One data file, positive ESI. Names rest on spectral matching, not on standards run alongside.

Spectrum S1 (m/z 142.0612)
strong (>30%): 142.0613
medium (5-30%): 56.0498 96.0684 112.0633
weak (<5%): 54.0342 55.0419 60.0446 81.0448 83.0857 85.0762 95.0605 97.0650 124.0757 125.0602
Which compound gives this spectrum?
Level 2: dimetridazole | C5H7N3O2 | [M+H]+ | Cc1ncc([N+](=O)[O-])n1C. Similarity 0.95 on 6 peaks. Elutes at 459 s.
Peaks: 56.0498: C3H6N+ (loss of C2H2N2O2); 81.0448: C4H5N2+ (loss of CH3NO2); 142.0613: C5H8N3O2+ (precursor)

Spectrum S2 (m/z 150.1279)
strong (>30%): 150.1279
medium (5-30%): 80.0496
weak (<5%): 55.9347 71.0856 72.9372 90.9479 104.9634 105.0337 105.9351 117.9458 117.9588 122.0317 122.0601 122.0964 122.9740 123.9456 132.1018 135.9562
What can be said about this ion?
Composition C10H16N+; not identified further. (p = 0.99). Elutes at 466 s.
Peaks: 71.0856: C5H11+ (loss of C5H5N); 80.0496: C5H6N+ (loss of C5H10); 150.1279: C10H16N+ (precursor)
Chance of each structure for C10H16N [M]+: 1-pentylpyridin-1-ium, CCCCC[n+]1ccccc1, p=0.16; 1-(3-methylbutyl)pyridin-1-ium, CC(C)CC[n+]1ccccc1, p=0.11; 1-(2-methylbutyl)pyridin-1-ium, CCC(C)C[n+]1ccccc1, p=0.04; other, p=0.69

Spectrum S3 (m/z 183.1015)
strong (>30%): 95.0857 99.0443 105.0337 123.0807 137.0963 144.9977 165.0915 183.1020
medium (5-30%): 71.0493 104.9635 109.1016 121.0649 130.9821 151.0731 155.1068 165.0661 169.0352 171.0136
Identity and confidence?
Composition C10H15O3+; not identified further. (p = 0.99). Elutes at 472 s.
Peaks: 71.0493: C4H7O+; 95.0857: C7H11+ (loss of C3H4O3); 99.0443: C5H7O2+ (loss of C5H8O); 105.0337: C7H5O+ (loss of C3H10O2); 109.1016: C8H13+ (loss of C2H2O3); 121.0649: C8H9O+ (loss of C2H6O2); 123.0807: C8H11O+ (loss of C2H4O2); 137.0963: C9H13O+ (loss of CH2O2); 155.1068: C9H15O2+ (loss of CO); 165.0915: C10H13O2+ (loss of H2O); 183.1020: C10H15O3+ (precursor)

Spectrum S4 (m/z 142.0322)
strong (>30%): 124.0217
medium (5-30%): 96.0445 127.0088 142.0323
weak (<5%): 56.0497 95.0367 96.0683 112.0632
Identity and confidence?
Composition C6H8NOS+; not identified further. (p = 1.00). Elutes at 482 s.
Peaks: 96.0445: C5H6NO+ (loss of CH2S); 124.0217: C6H6NS+ (loss of H2O); 142.0323: C6H8NOS+ (precursor)

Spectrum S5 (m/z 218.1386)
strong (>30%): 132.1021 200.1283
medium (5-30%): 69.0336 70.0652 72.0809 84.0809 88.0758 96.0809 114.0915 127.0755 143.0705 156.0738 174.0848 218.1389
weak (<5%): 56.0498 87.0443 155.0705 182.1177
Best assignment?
Composition C10H20NO4+; not identified further. (p = 1.00). Elutes at 484 s.
Peaks: 56.0498: C3H6N+; 69.0336: C4H5O+; 70.0652: C4H8N+; 72.0809: C4H10N+; 84.0809: C5H10N+; 88.0758: C4H10NO+; 96.0809: C6H10N+; 114.0915: C6H12NO+; 127.0755: C7H11O2+ (loss of C3H9NO2); 132.1021: C6H14NO2+ (loss of C4H6O2); 143.0705: C7H11O3+ (loss of C3H9NO); 155.0705: C8H11O3+ (loss of C2H9NO); 182.1177: C10H16NO2+ (loss of 2 H2O); 200.1283: C10H18NO3+ (loss of H2O); 218.1389: C10H20NO4+ (precursor)

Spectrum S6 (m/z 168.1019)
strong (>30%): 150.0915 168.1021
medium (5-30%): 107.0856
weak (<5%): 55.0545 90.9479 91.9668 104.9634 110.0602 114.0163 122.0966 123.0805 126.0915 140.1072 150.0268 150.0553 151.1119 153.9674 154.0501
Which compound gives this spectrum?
C9H14NO2+; most likely C9H13NO2 as [M+H]+. No structure assigned. (p = 0.72). Elutes at 486 s.
Peaks: 55.0545: C4H7+; 107.0856: C8H11+ (loss of CH3NO2); 110.0602: C6H8NO+ (loss of C3H6O); 122.0966: C8H12N+ (loss of CH2O2); 126.0915: C7H12NO+ (loss of C2H2O); 150.0915: C9H12NO+ (loss of H2O); 168.1021: C9H14NO2+ (precursor)

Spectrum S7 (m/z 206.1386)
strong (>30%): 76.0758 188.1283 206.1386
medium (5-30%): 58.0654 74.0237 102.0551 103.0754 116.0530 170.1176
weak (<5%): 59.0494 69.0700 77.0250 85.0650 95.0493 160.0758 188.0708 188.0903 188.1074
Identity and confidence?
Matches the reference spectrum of Dexpanthenol. Formula C9H19NO4, ion [M+H]+, structure CC(C)(CO)C(O)C(=O)NCCCO. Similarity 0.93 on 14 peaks. Elutes at 495 s.
Peaks: 58.0654: C3H8N+; 59.0494: C3H7O+; 69.0700: C5H9+; 74.0237: C2H4NO2+; 76.0758: C3H10NO+; 85.0650: C5H9O+; 95.0493: C6H7O+; 102.0551: C4H8NO2+; 103.0754: C5H11O2+; 170.1176: C9H16NO2+ (loss of 2 H2O); 188.1283: C9H18NO3+ (loss of H2O); 206.1386: C9H20NO4+ (precursor)

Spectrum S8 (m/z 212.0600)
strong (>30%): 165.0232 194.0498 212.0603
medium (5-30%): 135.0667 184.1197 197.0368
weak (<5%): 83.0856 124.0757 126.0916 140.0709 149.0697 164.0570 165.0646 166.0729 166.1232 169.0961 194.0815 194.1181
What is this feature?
C7H10N5OS+; most likely C7H9N5OS as [M+H]+. No structure assigned. (p = 0.89). Elutes at 496 s.
Peaks: 135.0667: C6H7N4+ (loss of CH3NOS); 164.0570: C6H6N5O+ (loss of CH4S); 165.0232: C6H5N4S+ (loss of CH5NO); 194.0498: C7H8N5S+ (loss of H2O); 197.0368: C6H7N5OS+•; 212.0603: C7H10N5OS+ (precursor)
Chance of each structure for C7H9N5OS [M+H]+: Cn1cnc2c([S+](C)[O-])nc(N)nc21 (in silico), p=0.12; other, p=0.88

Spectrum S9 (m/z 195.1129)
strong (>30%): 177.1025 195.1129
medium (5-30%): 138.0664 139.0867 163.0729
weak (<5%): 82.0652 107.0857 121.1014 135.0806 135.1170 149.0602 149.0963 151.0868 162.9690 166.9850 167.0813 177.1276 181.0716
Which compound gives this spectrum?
Composition C10H15N2O2+; not identified further. (p = 0.99). Elutes at 499 s.
Peaks: 107.0857: C8H11+ (loss of C2H4N2O2); 135.0806: C9H11O+ (loss of CH4N2O); 139.0867: C7H11N2O+ (loss of C3H4O); 151.0868: C8H11N2O+ (loss of C2H4O); 167.0813: C8H11N2O2+ (loss of C2H4); 177.1025: C10H13N2O+ (loss of H2O); 195.1129: C10H15N2O2+ (precursor)

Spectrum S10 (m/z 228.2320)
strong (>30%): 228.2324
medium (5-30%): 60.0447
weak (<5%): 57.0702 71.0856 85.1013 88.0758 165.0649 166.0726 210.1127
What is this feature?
C14H30NO+; most likely C14H29NO as [M+H]+. No structure assigned. (p = 0.91). Elutes at 504 s.
Peaks: 57.0702: C4H9+; 60.0447: C2H6NO+; 71.0856: C5H11+; 85.1013: C6H13+; 88.0758: C4H10NO+; 228.2324: C14H30NO+ (precursor)
Chance of each structure for C14H29NO [M+H]+: N-dodecylacetamide, CCCCCCCCCCCCNC(C)=O, p=0.29; other, p=0.71

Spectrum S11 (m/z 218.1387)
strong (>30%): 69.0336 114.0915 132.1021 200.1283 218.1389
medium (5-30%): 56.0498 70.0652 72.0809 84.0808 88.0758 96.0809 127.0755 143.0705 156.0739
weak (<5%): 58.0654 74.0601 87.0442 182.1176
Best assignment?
Composition C10H20NO4+; not identified further. (p = 1.00). Elutes at 506 s.
Peaks: 56.0498: C3H6N+; 69.0336: C4H5O+; 70.0652: C4H8N+; 72.0809: C4H10N+; 74.0601: C3H8NO+; 84.0808: C5H10N+; 88.0758: C4H10NO+; 96.0809: C6H10N+; 114.0915: C6H12NO+; 127.0755: C7H11O2+ (loss of C3H9NO2); 132.1021: C6H14NO2+ (loss of C4H6O2); 143.0705: C7H11O3+ (loss of C3H9NO); 200.1283: C10H18NO3+ (loss of H2O); 218.1389: C10H20NO4+ (precursor)

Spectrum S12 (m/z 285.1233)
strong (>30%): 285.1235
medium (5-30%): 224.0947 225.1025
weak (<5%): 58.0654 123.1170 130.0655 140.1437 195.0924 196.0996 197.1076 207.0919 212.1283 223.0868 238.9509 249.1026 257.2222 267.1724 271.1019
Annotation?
C16H17N2O3+; most likely C16H16N2O3 as [M+H]+. No structure assigned. (p = 0.81). Elutes at 514 s.
Peaks: 58.0654: C3H8N+; 195.0924: C13H11N2+ (loss of C3H6O3); 197.1076: C13H13N2+ (loss of C3H4O3); 207.0919: C14H11N2+ (loss of C2H6O3); 224.0947: C14H12N2O+•; 225.1025: C14H13N2O+ (loss of C2H4O2); 249.1026: C16H13N2O+ (loss of 2 H2O); 285.1235: C16H17N2O3+ (precursor)
Chance of each structure for C16H16N2O3 [M+H]+: 5-(9H-pyrido[3,4-b]indol-1-yl)pent-4-ene-1,2,3-triol, OCC(O)C(O)C=Cc1nccc2c1[nH]c1ccccc12, p=0.46; other, p=0.54

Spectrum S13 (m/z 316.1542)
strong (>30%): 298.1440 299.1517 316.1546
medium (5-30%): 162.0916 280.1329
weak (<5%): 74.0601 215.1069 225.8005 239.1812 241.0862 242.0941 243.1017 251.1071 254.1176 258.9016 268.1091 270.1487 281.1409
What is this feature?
C18H22NO4+; most likely C18H21NO4 as [M+H]+. No structure assigned. (p = 0.95). Elutes at 517 s.
Peaks: 74.0601: C3H8NO+; 162.0916: C10H12NO+; 254.1176: C16H16NO2+ (loss of C2H6O2); 270.1487: C17H20NO2+ (loss of CH2O2); 280.1329: C18H18NO2+ (loss of 2 H2O); 298.1440: C18H20NO3+ (loss of H2O); 299.1517: C18H21NO3+•; 316.1546: C18H22NO4+ (precursor)
Chance of each structure for C18H21NO4 [M+H]+: Codeine-N-oxide, COc1ccc2c3c1OC1C(O)C=CC4C(C2)[N+](C)([O-])CCC341, p=0.27; Cc1ccc2c3c1OC1C(=O)CCC4(O)C(C2)[N+](C)([O-])CCC314, p=0.17; other, p=0.56

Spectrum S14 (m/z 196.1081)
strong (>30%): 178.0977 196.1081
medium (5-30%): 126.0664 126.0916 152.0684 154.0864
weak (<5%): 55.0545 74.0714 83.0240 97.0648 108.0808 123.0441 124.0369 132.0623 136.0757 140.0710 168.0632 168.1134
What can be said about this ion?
Composition C9H14N3O2+; not identified further. (p = 0.99). Elutes at 518 s.
Peaks: 55.0545: C4H7+; 83.0240: C3H3N2O+; 97.0648: C6H9O+ (loss of C3H5N3O); 123.0441: C7H7O2+ (loss of C2H7N3); 126.0664: C5H8N3O+ (loss of C4H6O); 126.0916: C7H12NO+ (loss of C2H2N2O); 140.0710: C7H10NO2+ (loss of C2H4N2); 154.0864: C8H12NO2+ (loss of CH2N2); 168.1134: C8H14N3O+ (loss of CO); 178.0977: C9H12N3O+ (loss of H2O); 196.1081: C9H14N3O2+ (precursor)

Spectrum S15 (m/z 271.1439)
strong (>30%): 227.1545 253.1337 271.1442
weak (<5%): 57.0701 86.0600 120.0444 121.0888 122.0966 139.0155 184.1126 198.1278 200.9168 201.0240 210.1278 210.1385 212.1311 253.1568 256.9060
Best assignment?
C16H19N2O2+; most likely C16H18N2O2 as [M+H]+. No structure assigned. (p = 0.97). Elutes at 518 s.
Peaks: 198.1278: C14H16N+ (loss of C2H3NO2); 210.1278: C15H16N+ (loss of CH3NO2); 227.1545: C15H19N2+ (loss of CO2); 253.1337: C16H17N2O+ (loss of H2O); 271.1442: C16H19N2O2+ (precursor)

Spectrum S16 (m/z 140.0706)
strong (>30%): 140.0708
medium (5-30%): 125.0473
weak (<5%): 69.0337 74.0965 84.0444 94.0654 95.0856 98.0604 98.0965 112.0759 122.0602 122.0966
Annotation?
Composition C7H10NO2+; not identified further. (p = 1.00). Elutes at 519 s.
Peaks: 98.0604: C5H8NO+ (loss of C2H2O); 112.0759: C6H10NO+ (loss of CO); 122.0602: C7H8NO+ (loss of H2O); 125.0473: C6H7NO2+•; 140.0708: C7H10NO2+ (precursor)

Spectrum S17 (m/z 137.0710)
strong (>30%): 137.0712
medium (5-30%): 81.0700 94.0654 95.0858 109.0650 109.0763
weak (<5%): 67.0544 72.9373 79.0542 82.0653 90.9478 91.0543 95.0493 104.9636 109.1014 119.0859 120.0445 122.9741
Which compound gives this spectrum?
Composition C7H9N2O+; not identified further. (p = 1.00). Elutes at 524 s.
Peaks: 67.0544: C5H7+ (loss of C2H2N2O); 79.0542: C6H7+ (loss of CH2N2O); 81.0700: C6H9+ (loss of CN2O); 82.0653: C5H8N+ (loss of C2HNO); 94.0654: C6H8N+ (loss of HNCO); 95.0493: C6H7O+ (loss of CH2N2); 109.0763: C6H9N2+ (loss of CO); 120.0445: C7H6NO+ (loss of NH3); 137.0712: C7H9N2O+ (precursor)

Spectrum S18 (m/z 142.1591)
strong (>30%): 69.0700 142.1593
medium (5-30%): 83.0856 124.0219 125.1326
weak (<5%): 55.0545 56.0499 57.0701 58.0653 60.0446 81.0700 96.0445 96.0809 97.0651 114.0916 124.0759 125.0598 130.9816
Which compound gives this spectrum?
Composition C9H20N+; not identified further. (p = 1.00). Elutes at 532 s.
Peaks: 55.0545: C4H7+ (loss of C5H13N); 57.0701: C4H9+ (loss of C5H11N); 69.0700: C5H9+ (loss of C4H11N); 83.0856: C6H11+ (loss of C3H9N); 125.1326: C9H17+ (loss of NH3); 142.1593: C9H20N+ (precursor)

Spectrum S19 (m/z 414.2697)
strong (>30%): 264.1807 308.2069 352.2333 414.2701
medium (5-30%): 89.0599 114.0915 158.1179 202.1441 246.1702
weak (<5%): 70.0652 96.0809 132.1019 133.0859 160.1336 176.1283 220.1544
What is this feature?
C18H40NO9+; most likely C18H39NO9 as [M+H]+. No structure assigned. (p = 0.96). Elutes at 533 s.
Peaks: 89.0599: C4H9O2+; 114.0915: C6H12NO+; 158.1179: C8H16NO2+; 202.1441: C10H20NO3+; 264.1807: C12H26NO5+; 308.2069: C14H30NO6+; 352.2333: C16H34NO7+ (loss of C2H6O2); 414.2701: C18H40NO9+ (precursor)

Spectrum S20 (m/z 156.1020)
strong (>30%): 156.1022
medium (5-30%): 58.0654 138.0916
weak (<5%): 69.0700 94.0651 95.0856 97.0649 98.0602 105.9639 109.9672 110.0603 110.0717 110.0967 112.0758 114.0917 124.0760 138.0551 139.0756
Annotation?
Composition C8H14NO2+; not identified further. (p = 0.99). Elutes at 533 s.
Peaks: 58.0654: C3H8N+ (loss of C5H6O2); 69.0700: C5H9+ (loss of C3H5NO2); 94.0651: C6H8N+ (loss of C2H6O2); 95.0856: C7H11+ (loss of CH3NO2); 97.0649: C6H9O+ (loss of C2H5NO); 98.0602: C5H8NO+ (loss of C3H6O); 110.0603: C6H8NO+ (loss of C2H6O); 110.0967: C7H12N+ (loss of CH2O2); 112.0758: C6H10NO+ (loss of C2H4O); 114.0917: C6H12NO+ (loss of C2H2O); 124.0760: C7H10NO+ (loss of CH4O); 138.0916: C8H12NO+ (loss of H2O); 139.0756: C8H11O2+ (loss of NH3); 156.1022: C8H14NO2+ (precursor)

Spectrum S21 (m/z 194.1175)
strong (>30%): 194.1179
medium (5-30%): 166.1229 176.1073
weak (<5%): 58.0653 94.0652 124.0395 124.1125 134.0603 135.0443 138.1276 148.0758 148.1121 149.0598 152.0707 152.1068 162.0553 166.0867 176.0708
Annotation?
C11H16NO2+; most likely C11H15NO2 as [M+H]+. No structure assigned. (p = 0.75). Elutes at 540 s.
Peaks: 58.0653: C3H8N+; 124.0395: C6H6NO2+ (loss of C5H10); 124.1125: C8H14N+ (loss of C3H2O2); 134.0603: C8H8NO+ (loss of C3H8O); 135.0443: C8H7O2+ (loss of C3H9N); 138.1276: C9H16N+ (loss of C2O2); 148.0758: C9H10NO+ (loss of C2H6O); 148.1121: C10H14N+ (loss of CH2O2); 149.0598: C9H9O2+ (loss of C2H7N); 152.0707: C8H10NO2+ (loss of C3H6); 166.0867: C9H12NO2+ (loss of C2H4); 166.1229: C10H16NO+ (loss of CO); 176.1073: C11H14NO+ (loss of H2O); 194.1179: C11H16NO2+ (precursor)

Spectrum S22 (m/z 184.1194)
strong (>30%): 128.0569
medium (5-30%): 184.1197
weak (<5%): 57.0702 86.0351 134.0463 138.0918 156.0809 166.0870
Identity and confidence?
C7H14N5O+; most likely C7H13N5O as [M+H]+. No structure assigned. (p = 0.99). Elutes at 542 s.
Chance of each structure for C7H13N5O [M+H]+: Terbutylazine-desethyl-2-hydroxy, CC(C)(C)Nc1nc(N)nc(O)n1, p=0.30; other, p=0.70

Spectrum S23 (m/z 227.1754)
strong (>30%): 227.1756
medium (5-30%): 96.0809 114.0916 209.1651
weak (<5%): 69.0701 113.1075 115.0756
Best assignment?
Composition C12H23N2O2+; not identified further. (p = 0.99). Elutes at 543 s.
Peaks: 69.0701: C5H9+; 96.0809: C6H10N+; 113.1075: C6H13N2+; 114.0916: C6H12NO+; 115.0756: C6H11O2+; 209.1651: C12H21N2O+ (loss of H2O); 227.1756: C12H23N2O2+ (precursor)

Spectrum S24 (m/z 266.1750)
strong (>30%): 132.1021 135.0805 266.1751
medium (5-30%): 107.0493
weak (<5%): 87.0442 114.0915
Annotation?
Composition C15H24NO3+; not identified further. (p = 1.00). Elutes at 544 s.
Peaks: 107.0493: C7H7O+; 132.1021: C6H14NO2+; 135.0805: C9H11O+; 266.1751: C15H24NO3+ (precursor)

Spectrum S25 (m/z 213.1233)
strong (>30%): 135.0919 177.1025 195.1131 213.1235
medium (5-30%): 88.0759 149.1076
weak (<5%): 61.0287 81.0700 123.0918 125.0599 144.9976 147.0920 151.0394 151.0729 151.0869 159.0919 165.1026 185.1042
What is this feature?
C10H17N2O3+; most likely C10H16N2O3 as [M+H]+. No structure assigned. (p = 0.98). Elutes at 546 s.
Peaks: 61.0287: C2H5O2+; 88.0759: C4H10NO+; 123.0918: C7H11N2+ (loss of C3H6O3); 135.0919: C8H11N2+ (loss of C2H6O3); 147.0920: C9H11N2+ (loss of CH6O3); 149.1076: C9H13N2+ (loss of CH2O2 + H2O); 151.0869: C8H11N2O+ (loss of C2H6O2); 165.1026: C9H13N2O+ (loss of CH4O2); 177.1025: C10H13N2O+ (loss of 2 H2O); 195.1131: C10H15N2O2+ (loss of H2O); 213.1235: C10H17N2O3+ (precursor)
Chance of each structure for C10H16N2O3 [M+H]+: Cc1cnc(C)c(CC(O)C(O)CO)n1 (in silico), p=0.08; 4-(5,6-dimethylpyrazin-2-yl)butane-1,2,3-triol, Cc1ncc(CC(O)C(O)CO)nc1C, p=0.07; Cc1cnc(CC(O)C(O)CO)c(C)n1 (in silico), p=0.04; other, p=0.81

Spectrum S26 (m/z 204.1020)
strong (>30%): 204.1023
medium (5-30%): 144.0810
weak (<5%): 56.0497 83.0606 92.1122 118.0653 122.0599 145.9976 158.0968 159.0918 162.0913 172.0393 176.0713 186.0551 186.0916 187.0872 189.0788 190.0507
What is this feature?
Composition C12H14NO2+; not identified further. (p = 0.99). Elutes at 550 s.
Peaks: 56.0497: C3H6N+; 118.0653: C8H8N+ (loss of C4H6O2); 122.0599: C7H8NO+ (loss of C5H6O); 144.0810: C10H10N+ (loss of C2H4O2); 158.0968: C11H12N+ (loss of CH2O2); 162.0913: C10H12NO+ (loss of C2H2O); 176.0713: C10H10NO2+ (loss of C2H4); 186.0916: C12H12NO+ (loss of H2O); 189.0788: C11H11NO2+•; 204.1023: C12H14NO2+ (precursor)

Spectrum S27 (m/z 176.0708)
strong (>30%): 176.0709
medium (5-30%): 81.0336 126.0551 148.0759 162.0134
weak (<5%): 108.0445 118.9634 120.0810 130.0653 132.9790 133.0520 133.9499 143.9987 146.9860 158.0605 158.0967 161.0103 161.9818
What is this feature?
Composition C10H10NO2+; not identified further. (p = 0.99). Elutes at 552 s.
Peaks: 81.0336: C5H5O+ (loss of C5H5NO); 108.0445: C6H6NO+ (loss of C4H4O); 120.0810: C8H10N+ (loss of C2O2); 126.0551: C6H8NO2+ (loss of C4H2); 130.0653: C9H8N+ (loss of CH2O2); 148.0759: C9H10NO+ (loss of CO); 158.0605: C10H8NO+ (loss of H2O); 176.0709: C10H10NO2+ (precursor)

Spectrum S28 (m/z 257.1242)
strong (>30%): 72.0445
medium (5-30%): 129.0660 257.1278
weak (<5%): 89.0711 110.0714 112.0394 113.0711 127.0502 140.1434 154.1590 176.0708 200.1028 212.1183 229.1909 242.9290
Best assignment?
Composition C10H17N4O4+; not identified further. (p = 0.99). Elutes at 557 s.
Peaks: 72.0445: C3H6NO+; 129.0660: C5H9N2O2+; 257.1278: C10H17N4O4+ (precursor)

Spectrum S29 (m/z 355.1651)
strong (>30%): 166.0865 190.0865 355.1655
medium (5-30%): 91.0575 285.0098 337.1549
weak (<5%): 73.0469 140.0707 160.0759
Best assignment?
C20H23N2O4+; most likely C20H22N2O4 as [M+H]+. No structure assigned. (p = 0.88). Elutes at 558 s.
Peaks: 166.0865: C9H12NO2+; 190.0865: C11H12NO2+; 337.1549: C20H21N2O3+ (loss of H2O); 355.1655: C20H23N2O4+ (precursor)
Chance of each structure for C20H22N2O4 [M+H]+: COc1ccc2c(c1)NC(=O)C21CCN2C(=O)C3=C(C)OCCC3CC21, p=0.12; other, p=0.88

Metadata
Acquired on: Q Exactive HF
Setting: river, Luxembourg monitoring
Material: river surface water
Extract: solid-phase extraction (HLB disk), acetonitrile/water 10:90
Method: LC-HRMS Q Exactive HF, positive mode
Study: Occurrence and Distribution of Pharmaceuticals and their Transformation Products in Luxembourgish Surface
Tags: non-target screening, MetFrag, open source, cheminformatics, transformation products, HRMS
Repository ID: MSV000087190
